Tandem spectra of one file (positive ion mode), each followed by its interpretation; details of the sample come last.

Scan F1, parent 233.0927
++++ (>50%) at m/z 171.0917 [C11H11N2+ loss of CH2O3].
+++ (20-50%) at m/z 103.0539 [C8H7+],130.0650 [C9H8N+].
++ (5-20%) at m/z 68.0492 [C4H6N+],144.0807 [C10H10N+ loss of C2H3NO3],170.0838,215.0819 [C12H11N2O2+ loss of H2O],233.0925 [C12H13N2O3+ precursor].
+ (<5%) at m/z 86.0961,108.0552,197.0711.
C12H13N2O3+; most likely C12H12N2O3 as [M+H]+. No structure assigned. Elutes at 1.9 min.

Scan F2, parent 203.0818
++++ (>50%) at m/z 203.0816 [C11H11N2O2+ precursor].
+++ (20-50%) at m/z 56.0493 [C3H6N+],86.0961.
++ (5-20%) at m/z 72.0805,104.0492 [C7H6N+ loss of C4H5NO2],117.0570 [C8H7N+•],132.0805 [C9H10N+ loss of C2HNO2],148.0392 [C8H6NO2+ loss of C3H5N],159.0916 [C10H11N2+ loss of CO2].
+ (<5%) at m/z 55.0541 [C4H7+],57.0332,67.0541,69.0696,91.0542,95.0489,105.0696 [C8H9+ loss of C3H2N2O2],115.0540,130.0649 [C9H8N+ loss of C2H3NO2],131.0726,132.1017,157.0758 [C10H9N2+ loss of CH2O2],158.0596,158.0839,162.0547 [C9H8NO2+ loss of C2H3N].
C11H11N2O2+; most likely C11H10N2O2 as [M+H]+. No structure assigned. Elutes at 1.9 min.
Ranked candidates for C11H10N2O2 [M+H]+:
  4-(5-methylimidazol-1-yl)benzoic acid, Cc1cncn1-c1ccc(C(=O)O)cc1 19%
  4-(4-methylimidazol-1-yl)benzoic acid, Cc1cn(-c2ccc(C(=O)O)cc2)cn1 4%
  not listed 77%

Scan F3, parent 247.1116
++++ (>50%) at m/z 183.1129 [C9H15N2O2+ loss of CH4OS].
+++ (20-50%) at m/z 127.0864 [C6H11N2O+],155.1178 [C8H15N2O+ loss of C2H4O2S].
++ (5-20%) at m/z 72.0805 [C4H10N+],82.0649 [C5H8N+],83.0488 [C5H7O+],83.0601 [C4H7N2+],84.0442 [C4H6NO+],85.0393 [C3H5N2O+],99.0914 [C5H11N2+],101.0706 [C4H9N2O+],138.0909 [C8H12NO+],179.0816 [C9H11N2O2+ loss of CH8OS].
+ (<5%) at m/z 55.0540 [C4H7+],56.0495,59.0489,70.0651,71.0488,74.0597,95.0853 [C7H11+],98.0601,102.0546,110.0962,111.0551 [C5H7N2O+],123.0448,130.0859,135.0919,137.0706 [C7H9N2O+],144.1018,165.0662,197.0928.
C10H19N2O3S+; most likely C10H18N2O3S as [M+H]+. No structure assigned. Class: Carboxylic acids and derivatives. Elutes at 1.9 min.

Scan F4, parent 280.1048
++++ (>50%) at m/z 194.0673 [C7H8N5O2+ loss of C4H6O2].
+++ (20-50%) at m/z 176.0568 [C7H6N5O+],202.0724 [C9H8N5O+ loss of C2H6O3].
++ (5-20%) at m/z 59.0492 [C3H7O+],87.0440 [C4H7O2+],108.0556 [C5H6N3+],220.0831 [C9H10N5O2+ loss of C2H4O2],230.0674 [C10H8N5O2+ loss of CH6O2].
+ (<5%) at m/z 70.0651,81.0447,106.0400 [C5H4N3+],116.0705,136.0756,137.0790,174.0773,248.0771 [C10H10N5O3+ loss of CH4O].
C11H14N5O4+; most likely C11H13N5O4 as [M+H]+. No structure assigned. Elutes at 1.9 min.

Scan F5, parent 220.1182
++++ (>50%) at m/z 90.0550 [C3H8NO2+].
+++ (20-50%) at m/z 72.0444 [C3H6NO+].
++ (5-20%) at m/z 57.0700 [C4H9+],59.0492 [C3H7O+],67.0543 [C5H7+],69.0699 [C5H9+],70.0288 [C3H4NO+],73.0284 [C3H5O2+],85.0648 [C5H9O+],95.0492 [C6H7O+],98.0237 [C4H4NO2+],116.0343 [C4H6NO3+ from *C(=O)NCCC(=O)O],124.0758 [C7H10NO+ loss of C2H8O4],184.0970 [C9H14NO3+ loss of 2 H2O],202.1076 [C9H16NO4+ loss of H2O].
+ (<5%) at m/z 55.0180 [C3H3O+],86.0965 [C5H12N+],96.0808 [C6H10N+],103.0754 [C5H11O2+ from *C(O)C(C)(C)CO],113.0597 [C6H9O2+],142.0864 [C7H12NO2+ loss of C2H6O3],220.1183 [C9H18NO5+ precursor].
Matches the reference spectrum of pantothenic acid. Formula C9H17NO5, ion [M+H]+, structure CC(C)(CO)C(O)C(=O)NCCC(=O)O. Compound class: Organic oxygen compounds / Organooxygen compounds. Elutes at 1.9 min.

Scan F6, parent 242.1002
++++ (>50%) at m/z 84.0806 [C5H10N+],85.0395,86.0963 [C5H12N+],141.1023,225.1604,242.1006 [C9H17NNaO5+ precursor].
+++ (20-50%) at m/z 69.0697 [C5H9+],96.0806 [C6H10N+],112.0756 [C6H10NO+],113.1072,152.1434,197.1652.
++ (5-20%) at m/z 67.0541 [C5H7+],70.0649 [C4H8N+],73.0395,83.0602,112.0369 [C3H7NNaO2+],113.0345,124.0757 [C7H10NO+],129.1022,153.0524 [C6H10NaO3+ loss of C3H7NO2],224.0900 [C9H15NNaO4+ loss of H2O].
+ (<5%) at m/z 55.0542,57.0698,79.0541,81.0698,85.0646,95.0489,95.0858,98.0966,99.0439,169.0974,170.1051,180.1392.
C9H17NNaO5+; most likely C9H17NO5 as [M+Na]+. No structure assigned. Elutes at 2.0 min.

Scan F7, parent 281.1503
++++ (>50%) at m/z 136.0757 [C8H10NO+].
+++ (20-50%) at m/z 166.9850.
++ (5-20%) at m/z 72.0807 [C4H10N+],91.0541 [C7H7+],119.0491 [C8H7O+],122.0715,123.0791,148.9744,150.0549 [C8H8NO2+].
+ (<5%) at m/z 59.0490,72.9580,90.9684,121.0645,132.1239,139.0979.
Tyrosyl-Valine, CC(C)C(NC(=O)C(N)Cc1ccc(O)cc1)C(=O)O or a close isomer (C14H20N2O4, [M+H]+). Class: Carboxylic acids and derivatives. Elutes at 2.0 min.
Ranked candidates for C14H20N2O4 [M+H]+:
  Tyrosyl-Valine, CC(C)C(NC(=O)C(N)Cc1ccc(O)cc1)C(=O)O 94%
  not listed 6%

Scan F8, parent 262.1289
++++ (>50%) at m/z 142.0861 [C7H12NO2+],156.1018 [C8H14NO2+].
+++ (20-50%) at m/z 69.0696 [C5H9+],96.0805 [C6H10N+],114.0912 [C6H12NO+],144.1019 [C7H14NO2+].
++ (5-20%) at m/z 56.0493 [C3H6N+],70.0650 [C4H8N+],72.0442 [C3H6NO+],84.0442 [C4H6NO+],84.0805 [C5H10N+],88.0390 [C3H6NO2+],96.0442 [C5H6NO+],98.0599 [C5H8NO+],98.0964 [C6H12N+],112.0390 [C5H6NO2+],112.0756 [C6H10NO+],124.0754 [C7H10NO+],128.1068 [C7H14NO+],174.1125 [C8H16NO3+ loss of C3H4O3],188.0909 [C8H14NO4+ loss of C3H6O2].
+ (<5%) at m/z 55.0542 [C4H7+],68.0492 [C4H6N+],74.0599 [C3H8NO+],75.0441 [C3H7O2+],82.0650 [C5H8N+],86.0235 [C3H4NO2+],86.0963 [C5H12N+],94.0652 [C6H8N+],102.0546 [C4H8NO2+],120.0807 [C8H10N+],130.0870 [C6H12NO2+],140.0705 [C7H10NO2+],160.0968,170.0816 [C8H12NO3+ loss of C3H8O3],202.1073 [C9H16NO4+ loss of C2H4O2].
C11H20NO6+; most likely C11H19NO6 as [M+H]+. No structure assigned. Elutes at 2.0 min.

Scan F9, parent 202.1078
++++ (>50%) at m/z 86.0599 [C4H8NO+].
+++ (20-50%) at m/z 58.0651 [C3H8N+],69.0334 [C4H5O+].
++ (5-20%) at m/z 59.0491 [C3H7O+],71.0490 [C4H7O+],84.0443 [C4H6NO+],87.0440 [C4H7O2+],99.0440 [C5H7O2+],128.0707 [C6H10NO2+ loss of C3H6O2].
+ (<5%) at m/z 55.0542,56.0130,57.0334,98.0600,100.0757,117.0546 [C5H9O3+ loss of C4H7NO],156.1022,184.0972 [C9H14NO3+ loss of H2O],202.1080 [C9H16NO4+ precursor].
Ion formula C9H16NO4+; adduct and structure open. Elutes at 2.0 min.

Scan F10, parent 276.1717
++++ (>50%) at m/z 84.0806 [C5H10N+],91.0540 [C7H7+],120.0806 [C8H10N+].
+++ (20-50%) at m/z 112.0755 [C6H10NO+],175.0868 [C10H11N2O+],259.1446 [C15H19N2O2+ loss of NH3].
++ (5-20%) at m/z 67.0540 [C5H7+],85.0647 [C5H9O+],98.0601 [C5H8NO+],113.0344 [C4H5N2O2+],129.1021 [C6H13N2O+],130.0650 [C9H8N+],138.0912 [C8H12NO+],140.1068 [C8H14NO+],147.0914 [C9H11N2+],157.0757 [C10H9N2+],186.1277 [C13H16N+ loss of C2H6N2O2],190.0260,203.0818 [C11H11N2O2+ loss of C4H11N],205.0496,231.1497 [C14H19N2O+ loss of CH3NO],276.1710 [C15H22N3O2+ precursor].
+ (<5%) at m/z 70.0650,72.0803,84.0442,110.0602,110.0963 [C7H12N+],112.0389,119.0729,126.0912,158.0601,158.1183 [C8H16NO2+],170.1183,175.0387,186.1113,214.1229 [C14H16NO+ loss of CH6N2O].
C15H22N3O2+; most likely C15H21N3O2 as [M+H]+. No structure assigned. Class: Carboxylic acids and derivatives. Elutes at 2.0 min.
Ranked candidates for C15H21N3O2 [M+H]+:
  3-(4-aminobutyl)-6-benzylpiperazine-2,5-dione, NCCCCC1NC(=O)C(Cc2ccccc2)NC1=O 17%
  CC(C)(N)CC1NC(=O)C(Cc2ccccc2)NC1=O (in silico) 5%
  not listed 78%

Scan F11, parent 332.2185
++++ (>50%) at m/z 72.0806 [C4H10N+],86.0963 [C5H12N+].
+++ (20-50%) at m/z 185.1652 [C10H21N2O+].
++ (5-20%) at m/z 69.0699 [C5H9+],84.0806 [C5H10N+],215.1405,227.0569.
+ (<5%) at m/z 195.9320,297.8125.
C15H30N3O5+; most likely C15H29N3O5 as [M+H]+. No structure assigned. Elutes at 2.1 min.
Ranked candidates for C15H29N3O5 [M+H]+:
  Leu-Val-Thr, CC(C)CC(N)C(=O)NC(C(=O)NC(C(=O)O)C(C)O)C(C)C 8%
  Ile-Val-Thr, CCC(C)C(N)C(=O)NC(C(=O)NC(C(=O)O)C(C)O)C(C)C 3%
  not listed 89%

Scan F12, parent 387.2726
++++ (>50%) at m/z 70.0650 [C4H8N+],225.1717 [C11H21N4O+].
+++ (20-50%) at m/z 86.0963 [C5H12N+],112.0869 [C5H10N3+],157.1086 [C6H13N4O+],183.1495 [C10H19N2O+],288.2047,387.2737 [C17H35N6O4+ precursor].
++ (5-20%) at m/z 71.0489 [C4H7O+],88.0753 [C4H10NO+],115.0868 [C5H11N2O+],118.0859 [C5H12NO2+],140.0820 [C6H10N3O+],175.1195 [C6H15N4O2+],242.1984,270.1936,271.1769 [C12H23N4O3+].
+ (<5%) at m/z 98.0595,145.8740,211.1450,231.1704,253.1671,362.7613,370.2444 [C17H32N5O4+ loss of NH3],383.2549.
C17H35N6O4+; most likely C17H34N6O4 as [M+H]+. No structure assigned. Elutes at 2.1 min.

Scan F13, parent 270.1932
++++ (>50%) at m/z 70.0650 [C4H8N+],183.1497 [C10H19N2O+ loss of C2H5N3O],211.1447 [C11H19N2O2+ loss of CH5N3].
+++ (20-50%) at m/z 98.0600 [C5H8NO+],157.1086 [C6H13N4O+],270.1935 [C12H24N5O2+ precursor].
++ (5-20%) at m/z 60.0556,71.0492 [C4H7O+],85.0395 [C3H5N2O+],86.0963 [C5H12N+],112.0869 [C5H10N3+],115.0866 [C5H11N2O+],138.1279 [C9H16N+],140.0817 [C6H10N3O+],141.1022 [C7H13N2O+],166.1231 [C10H16NO+],182.1652 [C10H20N3+ loss of C2H4N2O2],225.1712 [C11H21N4O+ loss of CH3NO],242.1980 [C11H24N5O+ loss of CO],253.1662 [C12H21N4O2+ loss of NH3].
+ (<5%) at m/z 57.0335,69.0698,72.0810,96.0806,97.0759,100.0389,113.0708,113.1072,118.0655,129.0911,130.0951,165.1383,209.1968,210.1608,211.1210,238.0701.
Ion formula C12H24N5O2+; adduct and structure open. Class: Carboxylic acids and derivatives. Elutes at 2.1 min.

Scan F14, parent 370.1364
++++ (>50%) at m/z 178.0723 [C7H8N5O+],238.0936 [C9H12N5O3+].
+++ (20-50%) at m/z 152.0564 [C5H6N5O+],206.0673 [C8H8N5O2+].
++ (5-20%) at m/z 188.0563 [C8H6N5O+].
+ (<5%) at m/z 70.9818,89.9825,111.0751,128.1498,138.0214,220.0835,238.0660.
C14H20N5O7+; most likely C14H19N5O7 as [M+H]+. No structure assigned. Class: Purine nucleosides. Elutes at 2.1 min.
Ranked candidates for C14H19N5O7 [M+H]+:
  N2-(1-Methoxycarbonylethyl)guanosine, COC(=O)C(C)Nc1nc2c(ncn2C2OC(CO)C(O)C2O)c(=O)[nH]1 16%
  not listed 84%

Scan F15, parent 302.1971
++++ (>50%) at m/z 102.0913 [C5H12NO+].
+++ (20-50%) at m/z 123.1168 [C9H15+].
++ (5-20%) at m/z 62.0599 [C2H8NO+],81.0697 [C6H9+],302.1975 [C15H28NO5+ precursor].
+ (<5%) at m/z 84.0806 [C5H10N+],128.1070 [C7H14NO+].
Ion formula C15H28NO5+; adduct and structure open. Elutes at 2.1 min.

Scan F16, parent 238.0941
++++ (>50%) at m/z 133.9662,178.0726 [C7H8N5O+ loss of C2H4O2],192.0883 [C8H10N5O+ loss of CH2O2].
+++ (20-50%) at m/z 55.9343,90.9476,105.0699,115.9554,129.9714,152.0569 [C5H6N5O+ loss of C4H6O2],166.0724 [C6H8N5O+ loss of C3H4O2],167.0568 [C6H7N4O2+ loss of C3H5NO],177.9929.
++ (5-20%) at m/z 58.0651 [C3H8N+],72.9370,84.0807 [C5H10N+],91.0543,103.0544,107.0490,107.9507,109.0764 [C6H9N2+],116.9634,120.0805,131.9505,135.0303 [C5H3N4O+],144.0811,145.9666,147.9816,149.0455 [C6H5N4O+ loss of C3H7NO2],151.9775,153.0413 [C5H5N4O2+ loss of C4H7NO],163.9773,164.1076,164.9849,165.9934,188.0567 [C8H6N5O+ loss of CH6O2],238.0931 [C9H12N5O3+ precursor].
C9H12N5O3+; most likely C9H11N5O3 as [M+H]+. No structure assigned. Elutes at 2.1 min.

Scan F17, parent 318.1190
++++ (>50%) at m/z 84.0443 [C4H6NO+],126.0551 [C6H8NO2+].
+++ (20-50%) at m/z 108.0444 [C6H6NO+],168.0659 [C8H10NO3+].
++ (5-20%) at m/z 58.0651 [C3H8N+],80.0497 [C5H6N+],98.0601 [C5H8NO+],109.0283 [C6H5O2+],138.0553 [C7H8NO2+].
+ (<5%) at m/z 66.0873,70.0653,78.9007,81.0336,84.0805,86.0966,113.8578,150.0557 [C8H8NO2+],172.0674,215.1727,284.3043,311.0696.
Ion formula C13H20NO8+; adduct and structure open. Elutes at 2.1 min.

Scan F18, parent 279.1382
++++ (>50%) at m/z 56.0494 [C3H6N+],74.0599 [C3H8NO+],141.1022 [C7H13N2O+],215.1396 [C10H19N2O3+ loss of CH4OS],219.0575.
+++ (20-50%) at m/z 84.0443 [C4H6NO+],85.0395 [C3H5N2O+],113.1071 [C6H13N2+],149.0237 [C8H5O3+],169.1337 [C9H17N2O+].
++ (5-20%) at m/z 57.0335 [C3H5O+],67.0541 [C5H7+],70.0651 [C4H8N+],84.0807 [C5H10N+],86.0963 [C5H12N+],88.0389 [C3H6NO2+],95.0489 [C6H7O+],116.9980,167.0845 [C5H15N2O2S+],201.0461,233.1326 [C10H21N2O2S+ loss of CH2O2].
+ (<5%) at m/z 81.0697 [C6H9+],110.8753,170.0565.
C11H23N2O4S+; most likely C11H22N2O4S as [M+H]+. No structure assigned. Class: Carboxylic acids and derivatives. Elutes at 2.1 min.
Ranked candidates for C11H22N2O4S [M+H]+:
  CCC(C)C(NC(=O)C(N)CCS(C)=O)C(=O)O (in silico) 6%
  CC(C)CC(NC(=O)C(N)CCS(C)=O)C(=O)O (in silico) 5%
  Ile-Met(O), CCC(C)C(N)C(=O)NC(CC[S+](C)[O-])C(=O)O 3%
  not listed 86%

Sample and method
Source: Streptomyces coelicolor
MS platform: Orbitrap ID-X
Extract: butanol
Method: Orbitrap ID-X LC-MS/MS
Title: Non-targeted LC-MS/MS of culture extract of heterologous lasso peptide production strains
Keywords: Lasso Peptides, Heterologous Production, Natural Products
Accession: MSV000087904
